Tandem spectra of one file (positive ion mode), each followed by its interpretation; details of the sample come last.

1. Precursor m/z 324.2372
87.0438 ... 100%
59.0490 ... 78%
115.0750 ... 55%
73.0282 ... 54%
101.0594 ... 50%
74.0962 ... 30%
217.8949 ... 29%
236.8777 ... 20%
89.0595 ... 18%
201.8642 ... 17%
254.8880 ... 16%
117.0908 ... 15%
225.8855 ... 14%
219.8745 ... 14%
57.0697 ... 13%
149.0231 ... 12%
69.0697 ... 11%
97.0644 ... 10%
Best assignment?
Composition C15H34NO6+; not identified further. (p = 0.98). tR 825 s.
Peaks: 57.0697 C4H9+; 59.0490 C3H7O+; 69.0697 C5H9+; 73.0282 C3H5O2+; 87.0438 C4H7O2+; 89.0595 C4H9O2+; 97.0644 C6H9O+; 101.0594 C5H9O2+; 115.0750 C6H11O2+; 117.0908 C6H13O2+

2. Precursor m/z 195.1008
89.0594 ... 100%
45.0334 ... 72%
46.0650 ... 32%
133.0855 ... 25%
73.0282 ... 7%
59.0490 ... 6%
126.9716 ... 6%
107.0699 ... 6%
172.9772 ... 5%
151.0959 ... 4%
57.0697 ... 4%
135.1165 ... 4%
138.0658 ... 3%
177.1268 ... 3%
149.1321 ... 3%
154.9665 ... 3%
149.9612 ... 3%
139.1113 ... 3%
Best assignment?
Ion C11H15O3+, likely [M+H]+ of C11H14O3; structure open. (p = 0.94). tR 827 s.
Peaks: 45.0334 C2H5O+; 59.0490 C3H7O+; 73.0282 C3H5O2+; 107.0699 C4H11O3+ loss of C7H4

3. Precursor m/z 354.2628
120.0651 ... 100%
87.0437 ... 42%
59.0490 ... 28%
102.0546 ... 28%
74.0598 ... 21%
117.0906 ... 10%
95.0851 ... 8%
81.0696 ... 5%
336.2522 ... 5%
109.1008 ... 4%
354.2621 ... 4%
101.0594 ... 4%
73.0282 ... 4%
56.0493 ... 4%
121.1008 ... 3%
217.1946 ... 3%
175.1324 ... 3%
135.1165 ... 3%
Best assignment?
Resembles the [M+H]+ spectrum of FA 16:1 amide of homoserine (m/z 356.2795); the precursor differs by -H2. Formula C20H35NO4, [M+H]+. The formula is firmer than the structure. tR 828 s.
Peaks: 56.0493 C3H6N+; 74.0598 C3H8NO+; 81.0696 C6H9+; 95.0851 C7H11+; 102.0546 C4H8NO2+; 109.1008 C8H13+; 120.0651 C4H10NO3+; 121.1008 C9H13+; 135.1165 C10H15+; 217.1946 C16H25+; 336.2522 C20H34NO3+ loss of H2O; 354.2621 C20H36NO4+ precursor

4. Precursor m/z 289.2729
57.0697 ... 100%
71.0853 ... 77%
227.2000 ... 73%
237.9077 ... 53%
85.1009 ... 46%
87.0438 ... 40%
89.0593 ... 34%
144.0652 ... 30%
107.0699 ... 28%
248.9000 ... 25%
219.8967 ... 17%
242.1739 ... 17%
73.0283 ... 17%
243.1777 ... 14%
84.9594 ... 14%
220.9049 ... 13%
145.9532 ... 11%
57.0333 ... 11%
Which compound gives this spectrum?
Ion C17H37O3+, likely [M+H]+ of C17H36O3; structure open. (p = 0.93). tR 828 s.
Peaks: 57.0333 C3H5O+; 57.0697 C4H9+; 71.0853 C5H11+; 73.0283 C3H5O2+; 85.1009 C6H13+; 87.0438 C4H7O2+; 107.0699 C4H11O3+; 227.2000 C14H27O2+ loss of C3H10O

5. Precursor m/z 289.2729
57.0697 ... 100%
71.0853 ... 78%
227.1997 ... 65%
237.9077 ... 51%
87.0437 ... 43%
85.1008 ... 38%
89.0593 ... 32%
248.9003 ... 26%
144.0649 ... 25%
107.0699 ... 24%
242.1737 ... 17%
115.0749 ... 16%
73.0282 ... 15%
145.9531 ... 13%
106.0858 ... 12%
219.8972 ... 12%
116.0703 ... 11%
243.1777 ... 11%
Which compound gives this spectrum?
Ion C17H37O3+, likely [M+H]+ of C17H36O3; structure open. (p = 0.93). tR 829 s.
Peaks: 57.0697 C4H9+; 71.0853 C5H11+; 73.0282 C3H5O2+; 85.1008 C6H13+; 87.0437 C4H7O2+; 107.0699 C4H11O3+; 115.0749 C6H11O2+; 227.1997 C14H27O2+ loss of C3H10O

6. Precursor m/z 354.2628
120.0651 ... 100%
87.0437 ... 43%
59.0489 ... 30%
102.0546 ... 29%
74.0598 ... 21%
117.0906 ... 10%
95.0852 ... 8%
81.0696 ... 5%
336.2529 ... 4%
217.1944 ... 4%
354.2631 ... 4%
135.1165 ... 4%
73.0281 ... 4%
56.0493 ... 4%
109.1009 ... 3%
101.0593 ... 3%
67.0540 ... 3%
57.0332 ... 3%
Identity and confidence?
Ion C20H36NO4+, likely [M+H]+ of C20H35NO4; structure open. (p = 0.91). tR 829 s.
Peaks: 59.0489 C3H7O+; 74.0598 C3H8NO+; 81.0696 C6H9+; 87.0437 C4H7O2+; 95.0852 C7H11+; 102.0546 C4H8NO2+; 117.0906 C6H13O2+; 120.0651 C4H10NO3+; 336.2529 C20H34NO3+ loss of H2O; 354.2631 C20H36NO4+ precursor

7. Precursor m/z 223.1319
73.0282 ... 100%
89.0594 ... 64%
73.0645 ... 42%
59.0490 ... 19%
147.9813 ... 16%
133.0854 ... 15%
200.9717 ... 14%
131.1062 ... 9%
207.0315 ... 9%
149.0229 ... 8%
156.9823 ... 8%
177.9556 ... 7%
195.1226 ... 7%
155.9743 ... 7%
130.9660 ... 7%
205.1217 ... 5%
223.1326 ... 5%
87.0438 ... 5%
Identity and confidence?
Ion C13H19O3+, likely [M+H]+ of C13H18O3; structure open. (p = 0.92). tR 830 s.
Peaks: 59.0490 C3H7O+; 73.0282 C3H5O2+; 73.0645 C4H9O+; 87.0438 C4H7O2+; 131.1062 C7H15O2+ loss of C6H4O; 205.1217 C13H17O2+ loss of H2O; 223.1326 C13H19O3+ precursor

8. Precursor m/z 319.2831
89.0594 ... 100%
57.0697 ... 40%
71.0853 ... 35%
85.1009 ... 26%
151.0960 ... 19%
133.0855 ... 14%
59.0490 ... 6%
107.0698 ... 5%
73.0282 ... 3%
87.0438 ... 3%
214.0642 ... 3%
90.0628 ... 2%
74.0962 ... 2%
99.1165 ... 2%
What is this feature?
Neutral formula C18H38O4 ([M+H]+); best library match Triethylene Glycol Monododecyl Ether, SMILES CCCCCCCCCCCCOCCOCCOCCO. Chain isomers are possible. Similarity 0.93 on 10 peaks. tR 830 s.
Peaks: 57.0697 C4H9+; 71.0853 C5H11+; 85.1009 C6H13+; 99.1165 C7H15+; 107.0698 C4H11O3+; 151.0960 C6H15O4+

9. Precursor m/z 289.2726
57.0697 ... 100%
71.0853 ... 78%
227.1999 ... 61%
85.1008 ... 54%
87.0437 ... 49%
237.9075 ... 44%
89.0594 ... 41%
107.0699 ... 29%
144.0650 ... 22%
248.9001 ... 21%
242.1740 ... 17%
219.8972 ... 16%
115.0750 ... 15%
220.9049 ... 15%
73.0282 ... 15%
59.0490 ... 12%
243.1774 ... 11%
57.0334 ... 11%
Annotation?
Ion C17H37O3+, likely [M+H]+ of C17H36O3; structure open. (p = 0.93). tR 831 s.
Peaks: 57.0334 C3H5O+; 57.0697 C4H9+; 59.0490 C3H7O+; 71.0853 C5H11+; 73.0282 C3H5O2+; 85.1008 C6H13+; 87.0437 C4H7O2+; 107.0699 C4H11O3+; 115.0750 C6H11O2+; 227.1999 C14H27O2+ loss of C3H10O

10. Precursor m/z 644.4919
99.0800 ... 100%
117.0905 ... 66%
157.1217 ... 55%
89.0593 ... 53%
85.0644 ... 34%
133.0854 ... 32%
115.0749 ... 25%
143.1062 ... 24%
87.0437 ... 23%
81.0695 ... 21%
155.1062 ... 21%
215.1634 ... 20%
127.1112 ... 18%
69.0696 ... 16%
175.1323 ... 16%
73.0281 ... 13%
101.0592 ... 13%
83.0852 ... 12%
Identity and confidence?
Ion C32H70NO11+, likely [M+NH4]+ of C32H66O11; structure open. Class: Organooxygen compounds. (p = 0.96). tR 831 s.
Peaks: 69.0696 C5H9+; 73.0281 C3H5O2+; 81.0695 C6H9+; 83.0852 C6H11+; 85.0644 C5H9O+; 87.0437 C4H7O2+; 89.0593 C4H9O2+; 99.0800 C6H11O+; 101.0592 C5H9O2+; 115.0749 C6H11O2+; 117.0905 C6H13O2+; 127.1112 C8H15O+; 143.1062 C8H15O2+; 155.1062 C9H15O2+; 157.1217 C9H17O2+; 175.1323 C9H19O3+; 215.1634 C12H23O3+

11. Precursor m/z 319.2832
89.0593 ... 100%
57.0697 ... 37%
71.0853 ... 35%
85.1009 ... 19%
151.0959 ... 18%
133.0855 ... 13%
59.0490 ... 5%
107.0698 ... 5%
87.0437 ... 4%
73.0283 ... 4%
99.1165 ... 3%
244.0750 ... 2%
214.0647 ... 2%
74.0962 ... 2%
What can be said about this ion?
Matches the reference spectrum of Triethylene Glycol Monododecyl Ether. Formula C18H38O4, ion [M+H]+, structure CCCCCCCCCCCCOCCOCCOCCO. Branching and double-bond position are not determined by this spectrum. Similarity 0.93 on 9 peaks. tR 831 s.
Peaks: 57.0697 C4H9+; 71.0853 C5H11+; 85.1009 C6H13+; 99.1165 C7H15+; 107.0698 C4H11O3+; 151.0959 C6H15O4+

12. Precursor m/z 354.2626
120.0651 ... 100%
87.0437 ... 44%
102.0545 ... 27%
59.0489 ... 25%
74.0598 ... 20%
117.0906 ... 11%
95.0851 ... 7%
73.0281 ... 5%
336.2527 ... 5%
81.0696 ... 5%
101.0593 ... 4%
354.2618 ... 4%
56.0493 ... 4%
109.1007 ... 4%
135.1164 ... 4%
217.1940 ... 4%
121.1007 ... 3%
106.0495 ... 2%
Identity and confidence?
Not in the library, but it fragments like FA 14:1 amide of homoserine offset by +26.0157 = +C2H2. So [M+H]+ of C20H35NO4. The scaffold is a hypothesis. tR 831 s.
Peaks: 56.0493 C3H6N+; 74.0598 C3H8NO+; 81.0696 C6H9+; 95.0851 C7H11+; 102.0545 C4H8NO2+; 109.1007 C8H13+; 120.0651 C4H10NO3+; 121.1007 C9H13+; 135.1164 C10H15+; 217.1940 C16H25+; 336.2527 C20H34NO3+ loss of H2O; 354.2618 C20H36NO4+ precursor

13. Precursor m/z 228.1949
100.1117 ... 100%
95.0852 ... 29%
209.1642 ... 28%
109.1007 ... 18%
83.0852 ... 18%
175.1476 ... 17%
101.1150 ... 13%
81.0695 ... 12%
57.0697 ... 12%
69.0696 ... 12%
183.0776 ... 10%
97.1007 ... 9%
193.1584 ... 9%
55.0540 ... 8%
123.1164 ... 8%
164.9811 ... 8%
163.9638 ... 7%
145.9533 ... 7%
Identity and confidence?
Composition C13H26NO2+; not identified further. (p = 1.00). tR 831 s.
Peaks: 55.0540 C4H7+; 57.0697 C4H9+; 69.0696 C5H9+; 81.0695 C6H9+; 83.0852 C6H11+; 95.0852 C7H11+; 97.1007 C7H13+; 100.1117 C6H14N+; 109.1007 C8H13+; 123.1164 C9H15+; 175.1476 C13H19+ loss of 2 H2O + NH3; 193.1584 C13H21O+ loss of H2O + NH3

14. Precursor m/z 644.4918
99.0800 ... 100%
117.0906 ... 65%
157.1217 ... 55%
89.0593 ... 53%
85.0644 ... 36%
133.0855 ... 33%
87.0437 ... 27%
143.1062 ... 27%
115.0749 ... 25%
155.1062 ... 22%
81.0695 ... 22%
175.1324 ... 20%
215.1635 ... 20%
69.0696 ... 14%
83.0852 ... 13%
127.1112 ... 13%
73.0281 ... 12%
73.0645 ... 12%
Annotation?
Ion C32H70NO11+, likely [M+NH4]+ of C32H66O11; structure open. (p = 0.96). tR 832 s.
Peaks: 69.0696 C5H9+; 73.0281 C3H5O2+; 73.0645 C4H9O+; 81.0695 C6H9+; 83.0852 C6H11+; 85.0644 C5H9O+; 87.0437 C4H7O2+; 89.0593 C4H9O2+; 99.0800 C6H11O+; 115.0749 C6H11O2+; 117.0906 C6H13O2+; 127.1112 C8H15O+; 143.1062 C8H15O2+; 155.1062 C9H15O2+; 157.1217 C9H17O2+; 175.1324 C9H19O3+; 215.1635 C12H23O3+

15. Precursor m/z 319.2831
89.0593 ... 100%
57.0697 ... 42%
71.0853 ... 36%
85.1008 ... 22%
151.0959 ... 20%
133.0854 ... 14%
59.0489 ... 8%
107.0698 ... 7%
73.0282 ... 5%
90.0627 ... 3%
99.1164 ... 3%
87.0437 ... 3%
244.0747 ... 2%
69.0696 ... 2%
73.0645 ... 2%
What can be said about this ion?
Level 2: Triethylene Glycol Monododecyl Ether | C18H38O4 | [M+H]+ | CCCCCCCCCCCCOCCOCCOCCO Branching and double-bond position are not determined by this spectrum. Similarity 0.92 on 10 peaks. tR 832 s.
Peaks: 57.0697 C4H9+; 71.0853 C5H11+; 73.0645 C4H9O+; 85.1008 C6H13+; 99.1164 C7H15+; 107.0698 C4H11O3+; 151.0959 C6H15O4+

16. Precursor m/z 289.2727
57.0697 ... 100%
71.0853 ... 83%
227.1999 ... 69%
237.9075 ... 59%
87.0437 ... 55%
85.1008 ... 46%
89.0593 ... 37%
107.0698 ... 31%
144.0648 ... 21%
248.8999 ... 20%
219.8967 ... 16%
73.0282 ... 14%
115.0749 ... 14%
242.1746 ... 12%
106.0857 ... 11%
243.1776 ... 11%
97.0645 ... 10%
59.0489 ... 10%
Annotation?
Ion C17H37O3+, likely [M+H]+ of C17H36O3; structure open. (p = 0.93). tR 832 s.
Peaks: 57.0697 C4H9+; 59.0489 C3H7O+; 71.0853 C5H11+; 73.0282 C3H5O2+; 85.1008 C6H13+; 87.0437 C4H7O2+; 97.0645 C6H9O+; 107.0698 C4H11O3+; 115.0749 C6H11O2+; 227.1999 C14H27O2+ loss of C3H10O

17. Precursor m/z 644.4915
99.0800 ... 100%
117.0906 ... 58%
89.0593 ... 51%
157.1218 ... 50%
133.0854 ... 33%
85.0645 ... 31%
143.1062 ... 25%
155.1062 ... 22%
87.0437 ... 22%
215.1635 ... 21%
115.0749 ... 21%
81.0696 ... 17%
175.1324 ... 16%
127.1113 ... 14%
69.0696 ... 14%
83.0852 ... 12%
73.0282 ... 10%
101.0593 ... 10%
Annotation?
Ion C32H70NO11+, likely [M+NH4]+ of C32H66O11; structure open. (p = 0.96). tR 832 s.
Peaks: 69.0696 C5H9+; 73.0282 C3H5O2+; 81.0696 C6H9+; 83.0852 C6H11+; 85.0645 C5H9O+; 87.0437 C4H7O2+; 89.0593 C4H9O2+; 99.0800 C6H11O+; 101.0593 C5H9O2+; 115.0749 C6H11O2+; 117.0906 C6H13O2+; 127.1113 C8H15O+; 143.1062 C8H15O2+; 155.1062 C9H15O2+; 157.1218 C9H17O2+; 175.1324 C9H19O3+; 215.1635 C12H23O3+

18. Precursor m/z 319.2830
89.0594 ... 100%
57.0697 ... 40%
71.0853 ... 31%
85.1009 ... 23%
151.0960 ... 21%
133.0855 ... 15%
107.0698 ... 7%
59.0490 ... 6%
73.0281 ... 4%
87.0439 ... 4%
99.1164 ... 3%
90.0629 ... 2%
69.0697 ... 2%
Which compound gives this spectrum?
Level 2: Triethylene Glycol Monododecyl Ether | C18H38O4 | [M+H]+ | CCCCCCCCCCCCOCCOCCOCCO Chain isomers are possible. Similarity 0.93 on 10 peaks. tR 833 s.
Peaks: 57.0697 C4H9+; 71.0853 C5H11+; 85.1009 C6H13+; 99.1164 C7H15+; 107.0698 C4H11O3+; 151.0960 C6H15O4+

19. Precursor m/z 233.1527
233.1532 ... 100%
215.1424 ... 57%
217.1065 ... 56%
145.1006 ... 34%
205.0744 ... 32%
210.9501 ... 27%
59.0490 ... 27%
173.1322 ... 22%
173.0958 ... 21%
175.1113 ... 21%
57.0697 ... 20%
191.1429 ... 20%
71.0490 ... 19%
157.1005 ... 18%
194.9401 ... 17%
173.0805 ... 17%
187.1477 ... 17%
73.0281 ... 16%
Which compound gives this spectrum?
Composition C15H21O2+; not identified further. (p = 1.00). tR 833 s.
Peaks: 57.0697 C4H9+; 59.0490 C3H7O+; 71.0490 C4H7O+; 73.0281 C3H5O2+; 145.1006 C11H13+ loss of C4H8O2; 157.1005 C12H13+ loss of C3H8O2; 173.0958 C12H13O+ loss of C3H8O; 173.1322 C13H17+ loss of C2H4O2; 175.1113 C12H15O+ loss of C3H6O; 187.1477 C14H19+ loss of CH2O2; 191.1429 C13H19O+ loss of C2H2O; 215.1424 C15H19O+ loss of H2O; 233.1532 C15H21O2+ precursor

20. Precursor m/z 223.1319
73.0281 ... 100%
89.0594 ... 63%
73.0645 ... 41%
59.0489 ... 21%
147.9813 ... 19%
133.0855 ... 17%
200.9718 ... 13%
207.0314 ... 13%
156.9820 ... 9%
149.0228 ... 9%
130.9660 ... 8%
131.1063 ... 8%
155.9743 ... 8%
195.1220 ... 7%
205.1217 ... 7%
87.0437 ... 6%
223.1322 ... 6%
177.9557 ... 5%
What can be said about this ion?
Ion C13H19O3+, likely [M+H]+ of C13H18O3; structure open. (p = 0.92). tR 833 s.
Peaks: 59.0489 C3H7O+; 73.0281 C3H5O2+; 73.0645 C4H9O+; 87.0437 C4H7O2+; 131.1063 C7H15O2+ loss of C6H4O; 205.1217 C13H17O2+ loss of H2O; 223.1322 C13H19O3+ precursor

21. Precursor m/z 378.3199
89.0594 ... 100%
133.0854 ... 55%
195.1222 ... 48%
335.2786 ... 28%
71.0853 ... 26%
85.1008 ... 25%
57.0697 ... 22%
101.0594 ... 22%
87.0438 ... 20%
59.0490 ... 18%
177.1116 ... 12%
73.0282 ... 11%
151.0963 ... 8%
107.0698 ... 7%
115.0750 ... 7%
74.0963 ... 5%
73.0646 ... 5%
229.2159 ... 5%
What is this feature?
Composition C20H44NO5+; not identified further. (p = 0.99). tR 833 s.
Peaks: 57.0697 C4H9+; 59.0490 C3H7O+; 71.0853 C5H11+; 73.0282 C3H5O2+; 73.0646 C4H9O+; 85.1008 C6H13+; 87.0438 C4H7O2+; 101.0594 C5H9O2+; 107.0698 C4H11O3+; 115.0750 C6H11O2+; 151.0963 C6H15O4+; 195.1222 C8H19O5+; 229.2159 C14H29O2+; 335.2786 C18H39O5+ loss of C2H5N

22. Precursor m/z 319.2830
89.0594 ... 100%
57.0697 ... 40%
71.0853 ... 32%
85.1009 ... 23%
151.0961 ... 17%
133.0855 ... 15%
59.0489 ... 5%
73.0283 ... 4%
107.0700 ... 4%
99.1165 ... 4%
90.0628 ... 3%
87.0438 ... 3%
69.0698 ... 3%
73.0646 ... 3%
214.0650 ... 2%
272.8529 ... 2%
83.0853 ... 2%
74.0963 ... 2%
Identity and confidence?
C18H38O4, seen as [M+H]+. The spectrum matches Triethylene Glycol Monododecyl Ether, CCCCCCCCCCCCOCCOCCOCCO (MSI level 2). The spectrum does not place double bonds or branches. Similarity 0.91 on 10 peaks. tR 833 s.
Peaks: 57.0697 C4H9+; 71.0853 C5H11+; 73.0646 C4H9O+; 85.1009 C6H13+; 99.1165 C7H15+; 107.0700 C4H11O3+; 151.0961 C6H15O4+

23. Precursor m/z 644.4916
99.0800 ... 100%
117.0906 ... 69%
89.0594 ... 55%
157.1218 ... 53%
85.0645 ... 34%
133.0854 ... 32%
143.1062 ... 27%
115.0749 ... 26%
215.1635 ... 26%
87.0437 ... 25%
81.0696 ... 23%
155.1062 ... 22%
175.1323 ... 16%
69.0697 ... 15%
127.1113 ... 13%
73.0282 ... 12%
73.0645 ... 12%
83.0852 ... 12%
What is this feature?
Ion C32H70NO11+, likely [M+NH4]+ of C32H66O11; structure open. (p = 0.96). tR 833 s.
Peaks: 69.0697 C5H9+; 73.0282 C3H5O2+; 73.0645 C4H9O+; 81.0696 C6H9+; 83.0852 C6H11+; 85.0645 C5H9O+; 87.0437 C4H7O2+; 89.0594 C4H9O2+; 99.0800 C6H11O+; 115.0749 C6H11O2+; 117.0906 C6H13O2+; 127.1113 C8H15O+; 143.1062 C8H15O2+; 155.1062 C9H15O2+; 157.1218 C9H17O2+; 175.1323 C9H19O3+; 215.1635 C12H23O3+

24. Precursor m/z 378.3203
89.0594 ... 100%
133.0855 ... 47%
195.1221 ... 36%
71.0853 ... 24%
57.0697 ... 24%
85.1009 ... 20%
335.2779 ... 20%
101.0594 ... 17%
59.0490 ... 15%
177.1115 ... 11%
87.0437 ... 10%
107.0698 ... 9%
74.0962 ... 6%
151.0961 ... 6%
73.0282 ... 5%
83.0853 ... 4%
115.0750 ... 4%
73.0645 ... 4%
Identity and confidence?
Composition C20H44NO5+; not identified further. (p = 0.99). tR 834 s.
Peaks: 57.0697 C4H9+; 59.0490 C3H7O+; 71.0853 C5H11+; 73.0282 C3H5O2+; 83.0853 C6H11+; 85.1009 C6H13+; 87.0437 C4H7O2+; 101.0594 C5H9O2+; 107.0698 C4H11O3+; 151.0961 C6H15O4+; 195.1221 C8H19O5+; 335.2779 C18H39O5+ loss of C2H5N

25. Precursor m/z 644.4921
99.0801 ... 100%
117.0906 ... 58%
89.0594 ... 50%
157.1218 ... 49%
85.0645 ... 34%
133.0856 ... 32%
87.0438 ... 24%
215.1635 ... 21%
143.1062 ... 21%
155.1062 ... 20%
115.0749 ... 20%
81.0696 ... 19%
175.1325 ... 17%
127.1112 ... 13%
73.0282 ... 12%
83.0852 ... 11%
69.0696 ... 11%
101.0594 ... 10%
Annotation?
Ion C32H70NO11+, likely [M+NH4]+ of C32H66O11; structure open. Class: Organooxygen compounds. (p = 0.96). tR 834 s.
Peaks: 69.0696 C5H9+; 73.0282 C3H5O2+; 81.0696 C6H9+; 83.0852 C6H11+; 85.0645 C5H9O+; 87.0438 C4H7O2+; 89.0594 C4H9O2+; 99.0801 C6H11O+; 101.0594 C5H9O2+; 115.0749 C6H11O2+; 117.0906 C6H13O2+; 127.1112 C8H15O+; 143.1062 C8H15O2+; 155.1062 C9H15O2+; 157.1218 C9H17O2+; 175.1325 C9H19O3+; 215.1635 C12H23O3+

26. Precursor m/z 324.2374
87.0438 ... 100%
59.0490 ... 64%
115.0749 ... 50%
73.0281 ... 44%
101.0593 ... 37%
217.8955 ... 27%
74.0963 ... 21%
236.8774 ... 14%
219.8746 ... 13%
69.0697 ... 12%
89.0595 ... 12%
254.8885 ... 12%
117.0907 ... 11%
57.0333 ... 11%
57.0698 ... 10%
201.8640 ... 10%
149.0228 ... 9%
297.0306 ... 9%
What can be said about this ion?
Composition C15H34NO6+; not identified further. (p = 0.98). tR 835 s.
Peaks: 57.0333 C3H5O+; 57.0698 C4H9+; 59.0490 C3H7O+; 69.0697 C5H9+; 73.0281 C3H5O2+; 87.0438 C4H7O2+; 89.0595 C4H9O2+; 101.0593 C5H9O2+; 115.0749 C6H11O2+; 117.0907 C6H13O2+

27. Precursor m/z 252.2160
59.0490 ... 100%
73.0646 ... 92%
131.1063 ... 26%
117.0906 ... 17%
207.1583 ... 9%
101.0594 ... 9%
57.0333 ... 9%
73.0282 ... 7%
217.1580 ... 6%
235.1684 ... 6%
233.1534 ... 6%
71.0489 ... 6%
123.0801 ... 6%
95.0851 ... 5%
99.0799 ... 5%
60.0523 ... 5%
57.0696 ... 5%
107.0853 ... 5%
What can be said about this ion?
Ion C12H30NO4+, likely [M+NH4]+ of C12H26O4; structure open. (p = 0.96). tR 835 s.
Peaks: 57.0333 C3H5O+; 57.0696 C4H9+; 59.0490 C3H7O+; 71.0489 C4H7O+; 73.0282 C3H5O2+; 73.0646 C4H9O+; 95.0851 C7H11+; 99.0799 C6H11O+; 101.0594 C5H9O2+; 107.0853 C8H11+; 117.0906 C6H13O2+; 123.0801 C8H11O+; 131.1063 C7H15O2+; 207.1583 C10H23O4+ loss of C2H7N

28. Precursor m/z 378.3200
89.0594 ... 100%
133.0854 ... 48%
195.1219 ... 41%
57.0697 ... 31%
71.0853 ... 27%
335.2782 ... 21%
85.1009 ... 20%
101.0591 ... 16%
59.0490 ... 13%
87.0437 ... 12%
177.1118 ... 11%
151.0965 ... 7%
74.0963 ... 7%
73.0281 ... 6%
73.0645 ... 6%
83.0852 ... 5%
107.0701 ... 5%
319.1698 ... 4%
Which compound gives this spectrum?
Composition C20H44NO5+; not identified further. (p = 0.99). tR 835 s.
Peaks: 57.0697 C4H9+; 59.0490 C3H7O+; 71.0853 C5H11+; 73.0281 C3H5O2+; 73.0645 C4H9O+; 83.0852 C6H11+; 85.1009 C6H13+; 87.0437 C4H7O2+; 101.0591 C5H9O2+; 107.0701 C4H11O3+; 151.0965 C6H15O4+; 195.1219 C8H19O5+; 335.2782 C18H39O5+ loss of C2H5N

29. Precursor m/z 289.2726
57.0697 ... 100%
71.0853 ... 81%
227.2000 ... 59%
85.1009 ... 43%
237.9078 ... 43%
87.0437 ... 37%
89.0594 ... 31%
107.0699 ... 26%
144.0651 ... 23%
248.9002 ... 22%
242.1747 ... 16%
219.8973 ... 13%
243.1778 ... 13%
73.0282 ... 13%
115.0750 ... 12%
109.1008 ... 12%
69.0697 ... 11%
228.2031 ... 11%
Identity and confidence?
Ion C17H37O3+, likely [M+H]+ of C17H36O3; structure open. (p = 0.93). tR 835 s.
Peaks: 57.0697 C4H9+; 69.0697 C5H9+; 71.0853 C5H11+; 73.0282 C3H5O2+; 85.1009 C6H13+; 87.0437 C4H7O2+; 107.0699 C4H11O3+; 109.1008 C8H13+; 115.0750 C6H11O2+; 227.2000 C14H27O2+ loss of C3H10O

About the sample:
Organism: Archangium primigenium
Mass spectrometer: Orbitrap Fusion
Method: Orbitrap Fusion
Data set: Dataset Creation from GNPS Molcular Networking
